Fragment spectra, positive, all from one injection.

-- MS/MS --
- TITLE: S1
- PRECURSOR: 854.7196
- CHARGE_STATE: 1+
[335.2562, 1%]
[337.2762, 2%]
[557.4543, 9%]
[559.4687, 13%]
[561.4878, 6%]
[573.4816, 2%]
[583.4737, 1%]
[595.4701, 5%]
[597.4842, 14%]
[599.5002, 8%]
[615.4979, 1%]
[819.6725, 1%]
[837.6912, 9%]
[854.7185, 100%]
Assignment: Level 3: TG 51:6 | C54H92O6 | [M+NH4]+. Only the total of carbons and double bonds is known. RT = 9.7 min.
Peak assignments: m/z 854.7185 C54H96NO6+ precursor; m/z 615.4979 C39H67O5+; m/z 599.5002 C39H67O4+; m/z 597.4842 C39H65O4+; m/z 595.4701 C39H63O4+; m/z 583.4737 C38H63O4+; m/z 561.4878 C36H65O4+; m/z 559.4687 C36H63O4+; m/z 557.4543 C36H61O4+; m/z 337.2762 C24H35N+•; m/z 335.2562 C21H35O3+

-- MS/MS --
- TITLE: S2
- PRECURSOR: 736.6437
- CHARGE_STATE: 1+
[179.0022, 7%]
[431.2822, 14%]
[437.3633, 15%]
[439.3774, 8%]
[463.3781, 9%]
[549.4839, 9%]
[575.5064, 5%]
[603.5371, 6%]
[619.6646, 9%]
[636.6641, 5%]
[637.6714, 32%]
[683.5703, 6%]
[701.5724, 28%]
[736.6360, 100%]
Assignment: Formula only (level 4): ion C45H86NO6+; adduct uncertain. RT = 9.2 min.
Peak assignments: m/z 736.6360 C45H86NO6+ precursor; m/z 636.6641 C42H86NO2+ loss of C3O4; m/z 463.3781 C29H51O4+; m/z 439.3774 C27H51O4+; m/z 437.3633 C27H49O4+

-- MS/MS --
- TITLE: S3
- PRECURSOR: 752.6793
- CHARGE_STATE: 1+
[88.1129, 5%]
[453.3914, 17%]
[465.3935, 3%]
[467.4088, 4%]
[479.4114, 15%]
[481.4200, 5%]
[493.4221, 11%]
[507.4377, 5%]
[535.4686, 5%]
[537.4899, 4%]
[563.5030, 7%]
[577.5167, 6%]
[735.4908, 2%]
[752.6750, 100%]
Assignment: The ion is C46H90NO6+. Class: Glycerolipids. Confidence 1.00. RT = 9.6 min.
Peak assignments: m/z 752.6750 C46H90NO6+ precursor; m/z 577.5167 C37H69O4+; m/z 563.5030 C36H67O4+; m/z 537.4899 C34H65O4+; m/z 507.4377 C32H59O4+; m/z 493.4221 C31H57O4+; m/z 479.4114 C30H55O4+; m/z 467.4088 C29H55O4+; m/z 465.3935 C29H53O4+; m/z 453.3914 C28H53O4+

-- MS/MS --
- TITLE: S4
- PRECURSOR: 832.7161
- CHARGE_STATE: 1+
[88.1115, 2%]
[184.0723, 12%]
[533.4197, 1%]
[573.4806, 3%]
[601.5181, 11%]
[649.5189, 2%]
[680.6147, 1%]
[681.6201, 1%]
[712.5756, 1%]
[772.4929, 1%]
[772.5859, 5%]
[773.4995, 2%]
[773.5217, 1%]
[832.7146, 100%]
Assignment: [M+H]+ of PC O-40:0, C48H98NO7P (rule-based lipid annotation). Sum composition; the individual chains are not resolved. RT = 9.2 min.
Peak assignments: m/z 832.7146 C48H99NO7P+ precursor; m/z 681.6201 C46H81O3+; m/z 649.5189 C36H74O7P+; m/z 184.0723 C5H15NO4P+; m/z 88.1115 C5H14N+

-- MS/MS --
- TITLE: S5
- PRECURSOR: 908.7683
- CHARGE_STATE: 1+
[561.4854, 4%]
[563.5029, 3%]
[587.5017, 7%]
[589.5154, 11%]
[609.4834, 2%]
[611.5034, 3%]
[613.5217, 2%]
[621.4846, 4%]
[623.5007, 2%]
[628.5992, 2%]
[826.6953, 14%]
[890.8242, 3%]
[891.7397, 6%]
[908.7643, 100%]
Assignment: The ion is C58H102NO6+. Confidence 0.97. RT = 10.1 min.
Peak assignments: m/z 908.7643 C58H102NO6+ precursor; m/z 891.7397 C58H99O6+ loss of NH3; m/z 826.6953 C52H92NO6+ loss of C6H10; m/z 623.5007 C41H67O4+; m/z 621.4846 C41H65O4+; m/z 613.5217 C40H69O4+; m/z 611.5034 C40H67O4+; m/z 587.5017 C38H67O4+; m/z 563.5029 C36H67O4+; m/z 561.4854 C36H65O4+

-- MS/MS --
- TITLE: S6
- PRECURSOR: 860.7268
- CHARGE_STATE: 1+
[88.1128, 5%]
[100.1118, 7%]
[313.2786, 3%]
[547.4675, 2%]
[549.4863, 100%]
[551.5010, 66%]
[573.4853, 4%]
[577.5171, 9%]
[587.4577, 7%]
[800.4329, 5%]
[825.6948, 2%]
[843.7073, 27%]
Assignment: Ion C53H98NO7+, likely [M+NH4]+ of C53H94O7; structure open. Confidence 0.98. RT = 9.7 min.
Peak assignments: m/z 843.7073 C53H95O7+ loss of NH3; m/z 577.5171 C37H69O4+; m/z 551.5010 C35H67O4+; m/z 549.4863 C35H65O4+

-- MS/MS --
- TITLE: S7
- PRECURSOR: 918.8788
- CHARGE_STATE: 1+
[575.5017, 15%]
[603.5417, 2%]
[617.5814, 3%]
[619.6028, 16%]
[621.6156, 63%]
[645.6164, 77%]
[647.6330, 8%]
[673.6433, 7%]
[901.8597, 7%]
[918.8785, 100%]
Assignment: Ion formula probably C59H116NO5+. RT = 11.4 min.
Peak assignments: m/z 918.8785 C59H116NO5+ precursor; m/z 901.8597 C59H113O5+ loss of NH3; m/z 647.6330 C43H83O3+; m/z 645.6164 C43H81O3+; m/z 621.6156 C41H81O3+; m/z 619.6028 C41H79O3+

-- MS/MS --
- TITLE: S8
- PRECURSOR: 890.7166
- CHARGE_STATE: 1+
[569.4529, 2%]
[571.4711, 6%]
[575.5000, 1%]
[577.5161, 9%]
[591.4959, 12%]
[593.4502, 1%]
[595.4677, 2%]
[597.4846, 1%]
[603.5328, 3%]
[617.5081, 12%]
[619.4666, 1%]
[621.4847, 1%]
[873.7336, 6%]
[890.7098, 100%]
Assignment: Level 3: C57H92O6 | [M+NH4]+ | TG 54:9 or isomer. Only the total of carbons and double bonds is known. RT = 9.5 min.
Peak assignments: m/z 591.4959 C37H67O5+; m/z 577.5161 C37H69O4+; m/z 571.4711 C37H63O4+

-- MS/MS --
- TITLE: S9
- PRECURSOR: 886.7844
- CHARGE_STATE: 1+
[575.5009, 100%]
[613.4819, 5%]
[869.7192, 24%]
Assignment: Ion C56H104NO6+, likely [M+NH4]+ of C56H100O6; structure open. Confidence 0.99. RT = 9.7 min.
Peak assignments: m/z 575.5009 C37H67O4+

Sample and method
Organism or sample type: Homo sapiens
Material: plasma
Treatment: peak exercise
Method: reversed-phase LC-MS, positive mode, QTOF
Clinical group: scleroderma with PAH
Data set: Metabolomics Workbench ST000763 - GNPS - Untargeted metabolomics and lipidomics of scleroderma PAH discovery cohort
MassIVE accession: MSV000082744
